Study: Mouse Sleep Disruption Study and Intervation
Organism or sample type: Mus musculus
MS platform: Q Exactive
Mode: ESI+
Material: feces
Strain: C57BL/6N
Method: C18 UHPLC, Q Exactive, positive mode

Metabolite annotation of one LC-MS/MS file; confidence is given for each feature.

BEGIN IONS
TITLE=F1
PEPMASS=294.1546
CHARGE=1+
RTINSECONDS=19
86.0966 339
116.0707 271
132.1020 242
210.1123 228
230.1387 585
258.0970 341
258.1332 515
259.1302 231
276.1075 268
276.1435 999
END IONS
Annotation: C12H24NO7+; most likely C12H23NO7 as [M+H]+. No structure assigned.
Possible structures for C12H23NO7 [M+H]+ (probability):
- CC(C)CC(NCC(=O)C(O)C(O)C(O)CO)C(=O)O: 0.09
- CC(C)CC(NC(C=O)C(O)C(O)C(O)CO)C(=O)O: 0.08
- CC(C)(C)C(N)C(=O)OCC(=O)C(O)C(O)C(O)CO: 0.03
- other: 0.80
Peaks:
- 276.1435 C12H22NO6+ loss of H2O
- 258.1332 C12H20NO5+ loss of 2 H2O
- 230.1387 C11H20NO4+ loss of CH2O2 + H2O
- 210.1123 C11H16NO3+ loss of CH8O4
- 132.1020 C6H14NO2+
- 116.0707 C5H10NO2+
- 86.0966 C5H12N+

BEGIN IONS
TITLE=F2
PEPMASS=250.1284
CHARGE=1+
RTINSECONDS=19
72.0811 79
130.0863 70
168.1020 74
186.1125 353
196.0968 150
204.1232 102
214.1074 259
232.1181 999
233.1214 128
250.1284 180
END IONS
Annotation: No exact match. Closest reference: a known compound, CC(CO)NC(C=O)C(O)C(O)C(O)CO ([M+H]+ 238.1285), shifted by +12.0000 (+C). Ion C10H20NO6+, neutral C10H19NO6. Treat the relationship as a lead only.
Peaks:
- 250.1284 C10H20NO6+ precursor
- 232.1181 C10H18NO5+ loss of H2O
- 214.1074 C10H16NO4+ loss of 2 H2O
- 196.0968 C10H14NO3+ loss of 3 H2O
- 186.1125 C9H16NO3+ loss of CH2O2 + H2O
- 168.1020 C9H14NO2+ loss of CH6O4
- 130.0863 C6H12NO2+

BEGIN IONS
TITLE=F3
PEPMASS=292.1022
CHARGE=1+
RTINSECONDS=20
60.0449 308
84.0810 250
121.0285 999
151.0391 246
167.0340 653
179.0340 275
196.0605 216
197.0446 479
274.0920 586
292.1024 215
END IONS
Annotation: Ion formula C11H18NO8+; adduct and structure open. Class: Organooxygen compounds.
Peaks:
- 292.1024 C11H18NO8+ precursor
- 274.0920 C11H16NO7+ loss of H2O
- 197.0446 C9H9O5+ loss of C2H9NO3
- 196.0605 C9H10NO4+ loss of C2H8O4
- 179.0340 C9H7O4+
- 167.0340 C8H7O4+
- 151.0391 C8H7O3+
- 121.0285 C7H5O2+
- 84.0810 C5H10N+
- 60.0449 C2H6NO+

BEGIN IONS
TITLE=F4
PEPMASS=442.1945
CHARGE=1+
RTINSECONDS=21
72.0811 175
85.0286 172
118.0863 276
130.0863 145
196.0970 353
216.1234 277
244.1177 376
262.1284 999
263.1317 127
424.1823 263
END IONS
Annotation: C17H32NO12+; most likely C17H31NO12 as [M+H]+. No structure assigned.
Peaks:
- 424.1823 C17H30NO11+ loss of H2O
- 262.1284 C11H20NO6+
- 244.1177 C11H18NO5+
- 216.1234 C10H18NO4+
- 196.0970 C10H14NO3+
- 130.0863 C6H12NO2+
- 118.0863 C5H12NO2+
- 85.0286 C4H5O2+
- 72.0811 C4H10N+

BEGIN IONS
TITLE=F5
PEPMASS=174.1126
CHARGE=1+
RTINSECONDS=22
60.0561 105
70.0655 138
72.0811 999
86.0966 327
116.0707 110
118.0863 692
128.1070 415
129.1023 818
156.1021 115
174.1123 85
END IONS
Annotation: Ion formula C8H16NO3+; adduct and structure open. Class: Carboxylic acids and derivatives.
Peaks:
- 174.1123 C8H16NO3+ precursor
- 156.1021 C8H14NO2+ loss of H2O
- 128.1070 C7H14NO+ loss of CH2O2
- 118.0863 C5H12NO2+ loss of C3H4O
- 116.0707 C5H10NO2+ loss of C3H6O
- 86.0966 C5H12N+ loss of C3H4O3
- 72.0811 C4H10N+
- 70.0655 C4H8N+

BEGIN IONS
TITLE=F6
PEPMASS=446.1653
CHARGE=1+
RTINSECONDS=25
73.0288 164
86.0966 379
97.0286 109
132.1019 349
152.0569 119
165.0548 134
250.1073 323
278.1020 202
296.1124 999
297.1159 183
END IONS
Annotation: Ion formula C19H28NO11+; adduct and structure open.
Peaks:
- 296.1124 C14H18NO6+
- 278.1020 C14H16NO5+
- 250.1073 C13H16NO4+
- 165.0548 C9H9O3+
- 132.1019 C6H14NO2+
- 97.0286 C5H5O2+
- 86.0966 C5H12N+
- 73.0288 C3H5O2+

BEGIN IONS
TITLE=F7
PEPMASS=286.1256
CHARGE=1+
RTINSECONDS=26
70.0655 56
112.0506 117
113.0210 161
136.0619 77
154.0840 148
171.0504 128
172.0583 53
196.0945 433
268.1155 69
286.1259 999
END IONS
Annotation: Ion formula C11H21NNaO6+; adduct and structure open. Class: Carboxylic acids and derivatives.
Peaks:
- 286.1259 C11H21NNaO6+ precursor
- 268.1155 C11H19NNaO5+ loss of H2O
- 196.0945 C8H15NNaO3+ loss of C3H6O3
- 172.0583 C5H11NNaO4+
- 154.0840 C6H13NNaO2+
- 113.0210 C3H6NaO3+
- 70.0655 C4H8N+

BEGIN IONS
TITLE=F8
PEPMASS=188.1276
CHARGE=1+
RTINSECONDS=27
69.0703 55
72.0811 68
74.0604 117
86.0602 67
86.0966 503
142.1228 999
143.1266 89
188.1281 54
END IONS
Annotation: C9H18NO3+; most likely C9H17NO3 as [M+H]+. No structure assigned. Class: Carboxylic acids and derivatives.
Possible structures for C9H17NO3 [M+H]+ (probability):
- 4-methyl-2-(propanoylamino)pentanoic acid, CCC(=O)NC(CC(C)C)C(=O)O: 0.05
- 4-methyl-2-(2-oxopropylamino)pentanoic acid, CC(=O)CNC(CC(C)C)C(=O)O: 0.05
- 3-methyl-2-(propanoylamino)pentanoic acid, CCC(=O)NC(C(=O)O)C(C)CC (in silico): 0.04
- other: 0.86
Peaks:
- 188.1281 C9H18NO3+ precursor
- 142.1228 C8H16NO+ loss of CH2O2
- 86.0966 C5H12N+
- 86.0602 C4H8NO+
- 74.0604 C3H8NO+
- 72.0811 C4H10N+
- 69.0703 C5H9+

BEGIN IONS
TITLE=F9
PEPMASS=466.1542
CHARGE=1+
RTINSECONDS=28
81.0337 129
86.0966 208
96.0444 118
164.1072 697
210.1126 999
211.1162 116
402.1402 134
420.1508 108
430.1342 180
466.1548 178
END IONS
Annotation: Best ion formula, uncertain: C18H28NO13+.
Peaks:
- 466.1548 C18H28NO13+ precursor
- 430.1342 C18H24NO11+ loss of 2 H2O
- 420.1508 C17H26NO11+ loss of CH2O2
- 402.1402 C17H24NO10+ loss of CH2O2 + H2O
- 210.1126 C11H16NO3+
- 164.1072 C10H14NO+
- 96.0444 C5H6NO+
- 86.0966 C5H12N+
- 81.0337 C5H5O+

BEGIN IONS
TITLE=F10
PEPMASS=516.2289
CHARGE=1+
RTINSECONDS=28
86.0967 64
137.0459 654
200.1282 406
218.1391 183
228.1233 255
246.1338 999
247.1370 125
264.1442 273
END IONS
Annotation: No annotation.

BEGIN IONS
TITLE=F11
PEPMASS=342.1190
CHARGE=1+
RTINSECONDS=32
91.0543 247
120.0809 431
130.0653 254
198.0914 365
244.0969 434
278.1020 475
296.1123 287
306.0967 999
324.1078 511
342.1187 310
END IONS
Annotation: C15H20NO8+; most likely C15H19NO8 as [M+H]+. No structure assigned. Class: Carboxylic acids and derivatives.
Possible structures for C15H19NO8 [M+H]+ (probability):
- O=C(O)C(Cc1ccccc1)NCC(=O)C(O)C(O)C(O)C(=O)O: 0.13
- O=C(O)C(Cc1ccccc1)NC(=O)C1OC(O)C(O)C(O)C1O (in silico): 0.11
- other: 0.76
Peaks:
- 342.1187 C15H20NO8+ precursor
- 324.1078 C15H18NO7+ loss of H2O
- 306.0967 C15H16NO6+ loss of 2 H2O
- 296.1123 C14H18NO6+ loss of CH2O2
- 278.1020 C14H16NO5+ loss of CH2O2 + H2O
- 244.0969 C14H14NO3+ loss of CH6O5
- 198.0914 C13H12NO+
- 130.0653 C9H8N+
- 120.0809 C8H10N+
- 91.0543 C7H7+

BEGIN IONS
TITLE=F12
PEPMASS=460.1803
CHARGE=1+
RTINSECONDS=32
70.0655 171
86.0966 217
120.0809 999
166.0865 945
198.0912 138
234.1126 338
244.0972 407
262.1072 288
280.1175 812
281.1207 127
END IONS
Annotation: C20H30NO11+; most likely C20H29NO11 as [M+H]+. No structure assigned.
Peaks:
- 280.1175 C14H18NO5+
- 262.1072 C14H16NO4+
- 244.0972 C14H14NO3+
- 234.1126 C13H16NO3+
- 198.0912 C13H12NO+
- 166.0865 C9H12NO2+
- 120.0809 C8H10N+
- 86.0966 C5H12N+
- 70.0655 C4H8N+

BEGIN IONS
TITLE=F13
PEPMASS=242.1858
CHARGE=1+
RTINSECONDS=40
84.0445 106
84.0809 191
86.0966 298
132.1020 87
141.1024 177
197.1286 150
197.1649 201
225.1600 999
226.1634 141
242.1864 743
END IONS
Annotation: C12H24N3O2+; most likely C12H23N3O2 as [M+H]+. No structure assigned.
Possible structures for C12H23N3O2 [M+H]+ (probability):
- 3-(4-aminobutyl)-6-(2-methylpropyl)piperazine-2,5-dione, CC(C)CC1NC(=O)C(CCCCN)NC1=O: 0.40
- 3-(4-aminobutyl)-6-[(2S)-butan-2-yl]piperazine-2,5-dione, CCC(C)C1NC(=O)C(CCCCN)NC1=O (in silico): 0.10
- other: 0.50
Peaks:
- 242.1864 C12H24N3O2+ precursor
- 225.1600 C12H21N2O2+ loss of NH3
- 197.1649 C11H21N2O+ loss of CH3NO
- 197.1286 C10H17N2O2+ loss of C2H7N
- 141.1024 C7H13N2O+
- 132.1020 C6H14NO2+
- 86.0966 C5H12N+
- 84.0809 C5H10N+
- 84.0445 C4H6NO+

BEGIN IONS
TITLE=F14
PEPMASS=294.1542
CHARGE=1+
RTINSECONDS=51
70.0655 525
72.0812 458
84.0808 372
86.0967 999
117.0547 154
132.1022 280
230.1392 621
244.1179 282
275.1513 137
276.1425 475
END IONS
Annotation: Best ion formula, uncertain: C12H24NO7+.
Peaks:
- 244.1179 C11H18NO5+ loss of CH6O2
- 230.1392 C11H20NO4+ loss of CH2O2 + H2O
- 132.1022 C6H14NO2+
- 117.0547 C5H9O3+
- 86.0967 C5H12N+
- 84.0808 C5H10N+
- 72.0812 C4H10N+
- 70.0655 C4H8N+

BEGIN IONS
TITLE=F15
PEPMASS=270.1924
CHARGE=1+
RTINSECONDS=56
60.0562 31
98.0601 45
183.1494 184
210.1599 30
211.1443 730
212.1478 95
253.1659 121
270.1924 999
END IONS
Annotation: Ion formula C12H24N5O2+; adduct and structure open.
Peaks:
- 270.1924 C12H24N5O2+ precursor
- 253.1659 C12H21N4O2+ loss of NH3
- 211.1443 C11H19N2O2+ loss of CH5N3
- 210.1599 C11H20N3O+ loss of CH4N2O
- 183.1494 C10H19N2O+ loss of C2H5N3O
- 98.0601 C5H8NO+

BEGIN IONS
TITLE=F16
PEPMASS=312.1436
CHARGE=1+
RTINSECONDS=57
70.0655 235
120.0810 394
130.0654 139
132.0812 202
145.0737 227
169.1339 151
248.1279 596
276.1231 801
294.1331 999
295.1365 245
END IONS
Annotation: C15H22NO6+; most likely C15H21NO6 as [M+H]+. No structure assigned.
Peaks:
- 294.1331 C15H20NO5+ loss of H2O
- 276.1231 C15H18NO4+ loss of 2 H2O
- 248.1279 C14H18NO3+ loss of CH2O2 + H2O
- 132.0812 C9H10N+
- 130.0654 C9H8N+
- 120.0810 C8H10N+
- 70.0655 C4H8N+

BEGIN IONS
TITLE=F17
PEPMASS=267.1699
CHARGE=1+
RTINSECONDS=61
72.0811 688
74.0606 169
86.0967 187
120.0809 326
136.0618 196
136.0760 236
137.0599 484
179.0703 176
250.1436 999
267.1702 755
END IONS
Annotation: C14H23N2O3+; most likely C14H22N2O3 as [M+H]+. No structure assigned. Class: Phenols.
Possible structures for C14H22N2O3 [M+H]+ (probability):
- COc1cc(CCC(=O)NCCCCN)ccc1O: 0.51
- COc1ccc(CCC(=O)NCCCCN)cc1O (in silico): 0.04
- other: 0.45
Peaks:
- 267.1702 C14H23N2O3+ precursor
- 250.1436 C14H20NO3+ loss of NH3
- 179.0703 C10H11O3+ loss of C4H12N2
- 137.0599 C8H9O2+
- 136.0760 C8H10NO+
- 120.0809 C8H10N+
- 86.0967 C5H12N+
- 74.0606 C3H8NO+
- 72.0811 C4H10N+

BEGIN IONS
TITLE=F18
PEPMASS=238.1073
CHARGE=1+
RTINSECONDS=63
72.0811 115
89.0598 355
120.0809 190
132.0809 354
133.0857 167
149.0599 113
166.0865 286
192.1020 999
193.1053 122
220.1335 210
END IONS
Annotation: C12H16NO4+; most likely C12H15NO4 as [M+H]+. No structure assigned. Class: Carboxylic acids and derivatives.
Possible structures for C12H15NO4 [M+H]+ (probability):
- N-lactoyl-phenylalanine, CC(O)C(=O)NC(Cc1ccccc1)C(=O)O: 0.09
- 3-hydroxypropionyl phenylalanine, O=C(CCO)NC(Cc1ccccc1)C(=O)O: 0.05
- 2-[(2-methoxyacetyl)amino]-3-phenylpropanoic acid, COCC(=O)NC(Cc1ccccc1)C(=O)O: 0.05
- other: 0.81
Peaks:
- 192.1020 C11H14NO2+ loss of CH2O2
- 166.0865 C9H12NO2+ loss of C3H4O2
- 149.0599 C9H9O2+ loss of C3H7NO2
- 132.0809 C9H10N+
- 120.0809 C8H10N+
- 89.0598 C4H9O2+
- 72.0811 C4H10N+

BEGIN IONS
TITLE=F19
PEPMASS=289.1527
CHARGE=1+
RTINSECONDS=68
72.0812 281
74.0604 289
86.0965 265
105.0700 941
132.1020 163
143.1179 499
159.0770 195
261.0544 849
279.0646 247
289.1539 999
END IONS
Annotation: C14H22N2NaO3+; most likely C14H22N2O3 as [M+Na]+. No structure assigned. Class: Phenols. This ion alone may not settle the call.
Peaks:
- 289.1539 C14H22N2NaO3+ precursor
- 159.0770 C6H11N2O3+
- 143.1179 C7H15N2O+
- 132.1020 C6H14NO2+
- 105.0700 C8H9+
- 86.0965 C5H12N+
- 74.0604 C3H8NO+
- 72.0812 C4H10N+

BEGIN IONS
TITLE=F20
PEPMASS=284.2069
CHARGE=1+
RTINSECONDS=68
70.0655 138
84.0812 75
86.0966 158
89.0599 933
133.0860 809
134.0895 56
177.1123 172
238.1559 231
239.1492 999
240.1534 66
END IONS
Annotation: C12H30NO6+; most likely C12H26O6 as [M+NH4]+. No structure assigned. Class: Organooxygen compounds.
Possible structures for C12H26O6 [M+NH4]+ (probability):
- 3,6,9,12,15-Pentaoxaheptadecan-1-ol, CCOCCOCCOCCOCCOCCO: 0.54
- other: 0.46
Peaks:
- 239.1492 C10H23O6+ loss of C2H7N
- 133.0860 C6H13O3+
- 89.0599 C4H9O2+

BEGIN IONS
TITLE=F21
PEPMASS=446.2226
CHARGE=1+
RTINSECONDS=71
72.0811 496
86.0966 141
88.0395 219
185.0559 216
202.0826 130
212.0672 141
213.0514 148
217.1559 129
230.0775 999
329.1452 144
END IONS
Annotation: C18H32N5O8+; most likely C18H31N5O8 as [M+H]+. No structure assigned. Class: Polypeptides.
Possible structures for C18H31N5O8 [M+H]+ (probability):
- CC(C)C(NC(=O)C(NC(=O)C(CC(N)=O)NC(=O)C(N)CC(=O)O)C(C)C)C(=O)O (in silico): 0.18
- other: 0.82
Peaks:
- 329.1452 C13H21N4O6+
- 230.0775 C8H12N3O5+
- 217.1559 C10H21N2O3+
- 213.0514 C8H9N2O5+
- 212.0672 C8H10N3O4+
- 202.0826 C7H12N3O4+
- 185.0559 C7H9N2O4+
- 88.0395 C3H6NO2+
- 86.0966 C5H12N+
- 72.0811 C4H10N+

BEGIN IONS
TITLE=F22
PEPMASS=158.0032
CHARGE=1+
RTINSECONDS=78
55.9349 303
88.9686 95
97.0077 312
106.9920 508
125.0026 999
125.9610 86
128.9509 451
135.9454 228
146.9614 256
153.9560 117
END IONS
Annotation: No annotation.

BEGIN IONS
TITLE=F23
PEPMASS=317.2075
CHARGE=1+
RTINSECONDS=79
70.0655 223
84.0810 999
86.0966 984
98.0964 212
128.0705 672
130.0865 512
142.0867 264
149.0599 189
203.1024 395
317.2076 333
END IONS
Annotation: C15H29N2O5+; most likely C15H28N2O5 as [M+H]+. No structure assigned. Class: Carboxylic acids and derivatives.
Peaks:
- 317.2076 C15H29N2O5+ precursor
- 203.1024 C8H15N2O4+
- 149.0599 C9H9O2+
- 142.0867 C7H12NO2+
- 130.0865 C6H12NO2+
- 128.0705 C6H10NO2+
- 98.0964 C6H12N+
- 86.0966 C5H12N+
- 84.0810 C5H10N+
- 70.0655 C4H8N+

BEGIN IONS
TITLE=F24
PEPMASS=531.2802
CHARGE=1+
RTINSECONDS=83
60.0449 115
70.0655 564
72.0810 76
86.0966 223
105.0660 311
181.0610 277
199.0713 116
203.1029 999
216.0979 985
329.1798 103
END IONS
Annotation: C22H39N6O9+; most likely C22H38N6O9 as [M+H]+. No structure assigned. Class: Polypeptides.
Peaks:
- 216.0979 C8H14N3O4+
- 203.1029 C8H15N2O4+
- 199.0713 C8H11N2O4+
- 181.0610 C8H9N2O3+
- 105.0660 C3H9N2O2+
- 86.0966 C5H12N+
- 72.0810 C4H10N+
- 70.0655 C4H8N+
- 60.0449 C2H6NO+

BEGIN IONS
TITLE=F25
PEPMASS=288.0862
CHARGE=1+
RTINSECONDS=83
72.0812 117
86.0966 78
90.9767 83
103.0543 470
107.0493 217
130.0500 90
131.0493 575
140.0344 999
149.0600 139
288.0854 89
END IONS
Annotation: C15H14NO5+; most likely C15H13NO5 as [M+H]+. No structure assigned.
Possible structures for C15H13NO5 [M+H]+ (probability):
- O=C(OC(Cc1ccccc1)C(=O)O)c1cccnc1O (in silico): 0.17
- O=C(O)c1ccc(=O)n(C(Cc2ccccc2)C(=O)O)c1: 0.10
- other: 0.73
Peaks:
- 288.0854 C15H14NO5+ precursor
- 149.0600 C9H9O2+
- 140.0344 C6H6NO3+
- 131.0493 C9H7O+
- 130.0500 C5H8NO3+
- 107.0493 C7H7O+
- 103.0543 C8H7+

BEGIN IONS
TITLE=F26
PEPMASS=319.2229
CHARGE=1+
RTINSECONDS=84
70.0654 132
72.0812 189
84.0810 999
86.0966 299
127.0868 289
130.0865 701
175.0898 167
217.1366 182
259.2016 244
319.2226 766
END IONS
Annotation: C15H31N2O5+; most likely C15H30N2O5 as [M+H]+. No structure assigned. Class: Carboxylic acids and derivatives.
Peaks:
- 319.2226 C15H31N2O5+ precursor
- 259.2016 C13H27N2O3+ loss of C2H4O2
- 130.0865 C6H12NO2+
- 127.0868 C6H11N2O+
- 86.0966 C5H12N+
- 84.0810 C5H10N+
- 72.0812 C4H10N+
- 70.0654 C4H8N+

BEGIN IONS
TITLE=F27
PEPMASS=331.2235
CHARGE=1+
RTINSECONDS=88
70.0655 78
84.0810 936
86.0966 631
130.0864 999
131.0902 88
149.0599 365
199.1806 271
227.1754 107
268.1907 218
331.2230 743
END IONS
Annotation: C16H31N2O5+; most likely C16H30N2O5 as [M+H]+. No structure assigned. Class: Carboxylic acids and derivatives.
Possible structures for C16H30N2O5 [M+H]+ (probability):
- NC(CCCCNC(=O)CCCCCCCCC(=O)O)C(=O)O (in silico): 0.12
- NCCCCC(NC(=O)CCCCCCCCC(=O)O)C(=O)O (in silico): 0.07
- other: 0.81
Peaks:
- 331.2230 C16H31N2O5+ precursor
- 268.1907 C15H26NO3+ loss of CH5NO2
- 227.1754 C12H23N2O2+
- 199.1806 C11H23N2O+
- 149.0599 C9H9O2+
- 130.0864 C6H12NO2+
- 86.0966 C5H12N+
- 84.0810 C5H10N+
- 70.0655 C4H8N+

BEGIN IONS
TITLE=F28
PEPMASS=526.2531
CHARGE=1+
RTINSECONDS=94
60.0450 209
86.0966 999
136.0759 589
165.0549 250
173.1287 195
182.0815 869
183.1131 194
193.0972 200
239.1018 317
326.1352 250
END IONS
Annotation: C23H36N5O9+; most likely C23H35N5O9 as [M+H]+. No structure assigned. Class: Polypeptides.
Possible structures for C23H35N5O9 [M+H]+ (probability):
- CC(C)CC(N)C(=O)NC(CO)C(=O)NC(CO)C(=O)NCC(=O)NC(Cc1ccc(O)cc1)C(=O)O (in silico): 0.21
- other: 0.79
Peaks:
- 326.1352 C14H20N3O6+
- 193.0972 C10H13N2O2+
- 183.1131 C9H15N2O2+
- 182.0815 C9H12NO3+
- 173.1287 C8H17N2O2+
- 165.0549 C9H9O3+
- 136.0759 C8H10NO+
- 86.0966 C5H12N+
- 60.0450 C2H6NO+

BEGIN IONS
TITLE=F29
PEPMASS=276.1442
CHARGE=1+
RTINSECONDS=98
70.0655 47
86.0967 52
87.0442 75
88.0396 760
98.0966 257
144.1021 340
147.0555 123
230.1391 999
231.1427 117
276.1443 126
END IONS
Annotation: C12H22NO6+; most likely C12H21NO6 as [M+H]+. No structure assigned.
Peaks:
- 276.1443 C12H22NO6+ precursor
- 230.1391 C11H20NO4+ loss of CH2O2
- 144.1021 C7H14NO2+
- 98.0966 C6H12N+
- 88.0396 C3H6NO2+
- 87.0442 C4H7O2+
- 86.0967 C5H12N+
- 70.0655 C4H8N+

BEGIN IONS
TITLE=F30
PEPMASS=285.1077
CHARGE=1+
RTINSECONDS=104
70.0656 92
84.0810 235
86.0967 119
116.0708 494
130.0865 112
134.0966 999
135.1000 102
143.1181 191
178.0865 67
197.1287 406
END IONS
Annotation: Formula only (level 4): C12H16N2O6, [M+H]+.
Peaks:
- 197.1287 C10H17N2O2+ loss of C2O4
- 178.0865 C10H12NO2+
- 134.0966 C9H12N+
- 130.0865 C6H12NO2+
- 116.0708 C5H10NO2+
- 86.0967 C5H12N+
- 84.0810 C5H10N+
- 70.0656 C4H8N+

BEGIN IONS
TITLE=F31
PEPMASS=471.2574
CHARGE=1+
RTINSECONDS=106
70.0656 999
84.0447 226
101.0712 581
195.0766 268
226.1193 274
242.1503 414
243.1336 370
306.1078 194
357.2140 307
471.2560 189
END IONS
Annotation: C20H35N6O7+; most likely C20H34N6O7 as [M+H]+. No structure assigned.
Possible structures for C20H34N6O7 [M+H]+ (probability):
- CC(C)CC(NC(=O)C(CCC(N)=O)NC(=O)C1CCCN1C(=O)C(N)CC(N)=O)C(=O)O (in silico): 0.09
- CCC(C)C(NC(=O)C(CCC(N)=O)NC(=O)C1CCCN1C(=O)C(N)CC(N)=O)C(=O)O (in silico): 0.04
- other: 0.87
Peaks:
- 471.2560 C20H35N6O7+ precursor
- 357.2140 C16H29N4O5+
- 243.1336 C11H19N2O4+
- 242.1503 C11H20N3O3+
- 226.1193 C10H16N3O3+
- 195.0766 C9H11N2O3+
- 101.0712 C4H9N2O+
- 84.0447 C4H6NO+
- 70.0656 C4H8N+

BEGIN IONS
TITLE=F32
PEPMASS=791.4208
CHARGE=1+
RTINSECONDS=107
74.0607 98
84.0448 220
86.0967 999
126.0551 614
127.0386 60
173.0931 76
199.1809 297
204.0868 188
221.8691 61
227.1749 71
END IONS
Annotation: Ion formula C33H59N8O14+; adduct and structure open.
Peaks:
- 227.1749 C12H23N2O2+
- 204.0868 C8H14NO5+
- 199.1809 C11H23N2O+
- 173.0931 C7H13N2O3+
- 127.0386 C6H7O3+
- 126.0551 C6H8NO2+
- 86.0967 C5H12N+
- 84.0448 C4H6NO+
- 74.0607 C3H8NO+

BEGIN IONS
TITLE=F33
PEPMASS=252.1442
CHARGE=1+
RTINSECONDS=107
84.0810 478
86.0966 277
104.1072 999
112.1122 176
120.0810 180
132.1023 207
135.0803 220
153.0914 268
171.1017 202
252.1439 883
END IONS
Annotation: Ion formula C10H22NO6+; adduct and structure open. This ion alone may not settle the call.
Peaks:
- 252.1439 C10H22NO6+ precursor
- 171.1017 C9H15O3+ loss of CH7NO3
- 153.0914 C9H13O2+ loss of CH9NO4
- 135.0803 C9H11O+
- 132.1023 C6H14NO2+
- 120.0810 C8H10N+
- 112.1122 C7H14N+
- 104.1072 C5H14NO+
- 86.0966 C5H12N+
- 84.0810 C5H10N+

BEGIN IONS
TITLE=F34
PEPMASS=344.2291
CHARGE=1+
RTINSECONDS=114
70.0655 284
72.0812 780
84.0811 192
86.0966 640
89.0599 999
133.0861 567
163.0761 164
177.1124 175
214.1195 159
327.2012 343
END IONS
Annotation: Ion formula C14H34NO8+; adduct and structure open. Class: Organooxygen compounds.
Peaks:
- 327.2012 C14H31O8+ loss of NH3
- 177.1124 C8H17O4+
- 163.0761 C10H11O2+
- 133.0861 C6H13O3+
- 89.0599 C4H9O2+

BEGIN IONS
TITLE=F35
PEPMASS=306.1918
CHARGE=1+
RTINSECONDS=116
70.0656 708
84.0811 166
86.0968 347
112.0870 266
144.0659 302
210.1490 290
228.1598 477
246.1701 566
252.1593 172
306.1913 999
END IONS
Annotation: C14H28NO6+; most likely C14H27NO6 as [M+H]+. No structure assigned.
Peaks:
- 306.1913 C14H28NO6+ precursor
- 252.1593 C14H22NO3+ loss of 3 H2O
- 246.1701 C12H24NO4+ loss of C2H4O2
- 228.1598 C12H22NO3+ loss of C2H6O3
- 210.1490 C12H20NO2+ loss of C2H8O4
- 144.0659 C6H10NO3+
- 86.0968 C5H12N+
- 84.0811 C5H10N+
- 70.0656 C4H8N+

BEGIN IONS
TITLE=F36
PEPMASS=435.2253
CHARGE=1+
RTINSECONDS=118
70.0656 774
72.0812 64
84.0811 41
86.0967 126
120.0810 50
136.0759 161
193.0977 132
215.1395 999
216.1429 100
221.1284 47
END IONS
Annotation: C21H31N4O6+; most likely C21H30N4O6 as [M+H]+. No structure assigned. Class: Polypeptides.
Possible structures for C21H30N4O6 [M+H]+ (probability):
- CC(C)C(NC(=O)C1CCCN1C(=O)C(Cc1ccc(O)cc1)NC(=O)CN)C(=O)O (in silico): 0.21
- other: 0.79
Peaks:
- 221.1284 C12H17N2O2+
- 215.1395 C10H19N2O3+
- 193.0977 C10H13N2O2+
- 136.0759 C8H10NO+
- 120.0810 C8H10N+
- 86.0967 C5H12N+
- 84.0811 C5H10N+
- 72.0812 C4H10N+
- 70.0656 C4H8N+

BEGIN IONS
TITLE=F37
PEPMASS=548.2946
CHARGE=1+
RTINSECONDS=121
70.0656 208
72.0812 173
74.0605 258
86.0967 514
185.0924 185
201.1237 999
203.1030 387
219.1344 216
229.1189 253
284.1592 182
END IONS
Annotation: C23H42N5O10+; most likely C23H41N5O10 as [M+H]+. No structure assigned. Class: Carboxylic acids and derivatives.
Peaks:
- 284.1592 C13H22N3O4+
- 229.1189 C10H17N2O4+
- 219.1344 C9H19N2O4+
- 203.1030 C8H15N2O4+
- 201.1237 C9H17N2O3+
- 185.0924 C8H13N2O3+
- 86.0967 C5H12N+
- 74.0605 C3H8NO+
- 72.0812 C4H10N+
- 70.0656 C4H8N+

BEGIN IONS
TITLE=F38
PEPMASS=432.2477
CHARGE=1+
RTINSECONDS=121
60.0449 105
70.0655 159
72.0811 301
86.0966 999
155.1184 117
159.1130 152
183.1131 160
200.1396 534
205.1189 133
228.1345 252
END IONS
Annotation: C18H34N5O7+; most likely C18H33N5O7 as [M+H]+. No structure assigned.
Peaks:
- 228.1345 C10H18N3O3+
- 205.1189 C8H17N2O4+
- 200.1396 C9H18N3O2+
- 183.1131 C9H15N2O2+
- 159.1130 C7H15N2O2+
- 155.1184 C8H15N2O+
- 86.0966 C5H12N+
- 72.0811 C4H10N+
- 70.0655 C4H8N+
- 60.0449 C2H6NO+
